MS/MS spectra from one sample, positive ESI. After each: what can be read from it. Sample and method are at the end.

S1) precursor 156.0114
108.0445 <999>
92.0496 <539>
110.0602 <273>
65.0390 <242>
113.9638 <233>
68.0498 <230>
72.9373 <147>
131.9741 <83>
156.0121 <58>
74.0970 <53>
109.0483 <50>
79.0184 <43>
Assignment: Composition C6H6NO2S+; not identified further. RT = 3.0 min.
Peaks:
- 65.0390 C5H5+
- 68.0498 C4H6N+
- 79.0184 C5H3O+
- 92.0496 C6H6N+
- 108.0445 C6H6NO+
- 113.9638 C3NO2S+
- 156.0121 C6H6NO2S+ precursor

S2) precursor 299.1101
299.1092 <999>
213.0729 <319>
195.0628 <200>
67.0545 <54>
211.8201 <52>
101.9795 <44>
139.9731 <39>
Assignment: Composition C12H20NaO7+; not identified further. RT = 3.2 min.
Peaks:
- 67.0545 C5H7+
- 195.0628 C8H12NaO4+
- 213.0729 C8H14NaO5+
- 299.1092 C12H20NaO7+ precursor

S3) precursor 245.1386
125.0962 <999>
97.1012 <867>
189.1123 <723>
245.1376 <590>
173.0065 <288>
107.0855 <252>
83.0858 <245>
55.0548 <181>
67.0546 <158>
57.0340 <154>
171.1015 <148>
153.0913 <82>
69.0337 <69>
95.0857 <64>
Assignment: Level 3: related to the [M+H]+ ion of Diethyl 2-methyl-3-oxosuccinate, CCOC(=O)C(=O)C(C)C(=O)OCC, with +C3H6 (+42.0470 Da). So [M+H]+ of C12H20O5. The scaffold is a hypothesis. RT = 3.2 min.
Peaks:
- 55.0548 C4H7+
- 57.0340 C3H5O+
- 67.0546 C5H7+
- 69.0337 C4H5O+
- 83.0858 C6H11+
- 97.1012 C7H13+
- 107.0855 C8H11+
- 125.0962 C8H13O+
- 153.0913 C9H13O2+
- 171.1015 C9H15O3+
- 189.1123 C9H17O4+
- 245.1376 C12H21O5+ precursor

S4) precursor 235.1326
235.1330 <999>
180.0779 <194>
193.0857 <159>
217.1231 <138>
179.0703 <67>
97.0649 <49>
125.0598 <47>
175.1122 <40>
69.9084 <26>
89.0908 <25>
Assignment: Composition C14H19O3+; not identified further. RT = 3.3 min.
Peaks:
- 97.0649 C6H9O+
- 125.0598 C7H9O2+
- 175.1122 C12H15O+
- 179.0703 C10H11O3+
- 180.0779 C10H12O3+•
- 193.0857 C11H13O3+
- 217.1231 C14H17O2+
- 235.1330 C14H19O3+ precursor

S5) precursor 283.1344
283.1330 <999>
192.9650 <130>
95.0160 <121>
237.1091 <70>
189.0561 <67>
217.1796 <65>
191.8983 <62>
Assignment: No annotation. RT = 3.5 min

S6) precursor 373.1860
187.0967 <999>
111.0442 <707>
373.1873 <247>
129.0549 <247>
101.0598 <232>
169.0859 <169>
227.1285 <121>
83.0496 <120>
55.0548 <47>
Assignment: Composition C18H29O8+; not identified further. RT = 4.1 min.
Peaks:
- 55.0548 C4H7+
- 83.0496 C5H7O+
- 101.0598 C5H9O2+
- 111.0442 C6H7O2+
- 129.0549 C6H9O3+
- 169.0859 C9H13O3+
- 187.0967 C9H15O4+
- 227.1285 C12H19O4+
- 373.1873 C18H29O8+ precursor

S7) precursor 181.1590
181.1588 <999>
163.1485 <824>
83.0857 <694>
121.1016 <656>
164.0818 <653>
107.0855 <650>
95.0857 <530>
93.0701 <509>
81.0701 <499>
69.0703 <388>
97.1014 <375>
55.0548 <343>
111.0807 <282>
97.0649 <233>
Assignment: Composition C12H21O+; not identified further. RT = 4.1 min.
Peaks:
- 55.0548 C4H7+
- 69.0703 C5H9+
- 81.0701 C6H9+
- 83.0857 C6H11+
- 93.0701 C7H9+
- 95.0857 C7H11+
- 97.0649 C6H9O+
- 97.1014 C7H13+
- 107.0855 C8H11+
- 111.0807 C7H11O+
- 121.1016 C9H13+
- 163.1485 C12H19+
- 181.1588 C12H21O+ precursor

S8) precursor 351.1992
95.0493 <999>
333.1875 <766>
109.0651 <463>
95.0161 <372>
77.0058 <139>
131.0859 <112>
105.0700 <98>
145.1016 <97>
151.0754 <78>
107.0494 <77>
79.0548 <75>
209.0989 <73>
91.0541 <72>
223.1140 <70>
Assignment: The ion is best explained as C20H31O3S+. RT = 4.2 min.
Peaks:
- 77.0058 C2H5OS+
- 79.0548 C6H7+
- 91.0541 C7H7+
- 95.0161 C2H7O2S+
- 95.0493 C6H7O+
- 105.0700 C8H9+
- 107.0494 C7H7O+
- 109.0651 C7H9O+
- 131.0859 C10H11+
- 145.1016 C11H13+
- 151.0754 C9H11O2+
- 209.0989 C12H17OS+
- 333.1875 C20H29O2S+

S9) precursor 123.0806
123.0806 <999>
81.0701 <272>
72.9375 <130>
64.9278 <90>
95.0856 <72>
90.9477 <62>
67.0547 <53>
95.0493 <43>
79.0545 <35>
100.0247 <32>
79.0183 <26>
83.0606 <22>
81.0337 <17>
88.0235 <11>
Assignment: C8H11O+; most likely C8H10O as [M+H]+. No structure assigned. RT = 4.2 min.
Peaks:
- 67.0547 C5H7+
- 79.0183 C5H3O+
- 79.0545 C6H7+
- 81.0337 C5H5O+
- 81.0701 C6H9+
- 95.0493 C6H7O+
- 95.0856 C7H11+
- 123.0806 C8H11O+ precursor

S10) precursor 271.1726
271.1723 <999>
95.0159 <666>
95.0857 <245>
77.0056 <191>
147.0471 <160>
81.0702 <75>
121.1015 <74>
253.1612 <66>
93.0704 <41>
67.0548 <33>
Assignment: Precursor ion composition C15H27O2S+; no structure assigned. RT = 4.3 min.
Peaks:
- 67.0548 C5H7+
- 77.0056 C2H5OS+
- 81.0702 C6H9+
- 93.0704 C7H9+
- 95.0159 C2H7O2S+
- 95.0857 C7H11+
- 121.1015 C9H13+
- 147.0471 C6H11O2S+
- 253.1612 C15H25OS+
- 271.1723 C15H27O2S+ precursor

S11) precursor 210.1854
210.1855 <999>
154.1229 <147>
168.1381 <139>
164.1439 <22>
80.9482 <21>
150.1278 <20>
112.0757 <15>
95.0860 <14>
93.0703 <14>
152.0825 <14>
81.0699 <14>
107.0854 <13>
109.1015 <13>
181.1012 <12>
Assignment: Composition C13H24NO+; not identified further. RT = 4.3 min.
Peaks:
- 81.0699 C6H9+
- 93.0703 C7H9+
- 95.0860 C7H11+
- 107.0854 C8H11+
- 109.1015 C8H13+
- 112.0757 C6H10NO+
- 150.1278 C10H16N+
- 154.1229 C9H16NO+
- 164.1439 C11H18N+
- 168.1381 C10H18NO+
- 210.1855 C13H24NO+ precursor

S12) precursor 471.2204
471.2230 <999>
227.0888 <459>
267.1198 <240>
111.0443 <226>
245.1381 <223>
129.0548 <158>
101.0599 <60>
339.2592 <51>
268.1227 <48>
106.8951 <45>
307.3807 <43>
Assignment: C21H36NaO10+; most likely C21H36O10 as [M+Na]+. No structure assigned. RT = 4.4 min.
Peaks:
- 101.0599 C5H9O2+
- 111.0443 C6H7O2+
- 129.0548 C6H9O3+
- 227.0888 C9H16NaO5+
- 245.1381 C12H21O5+
- 267.1198 C12H20NaO5+
- 471.2230 C21H36NaO10+ precursor

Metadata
Organism: Rattus
Instrument: Q Exactive
Preparation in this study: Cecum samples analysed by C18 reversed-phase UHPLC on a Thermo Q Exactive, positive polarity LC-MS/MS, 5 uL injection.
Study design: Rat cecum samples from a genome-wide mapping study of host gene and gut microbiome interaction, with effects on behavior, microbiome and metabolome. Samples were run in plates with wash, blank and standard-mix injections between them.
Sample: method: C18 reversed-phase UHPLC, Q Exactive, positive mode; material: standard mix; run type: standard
Data set: SEED - Rat Cecum
Accession: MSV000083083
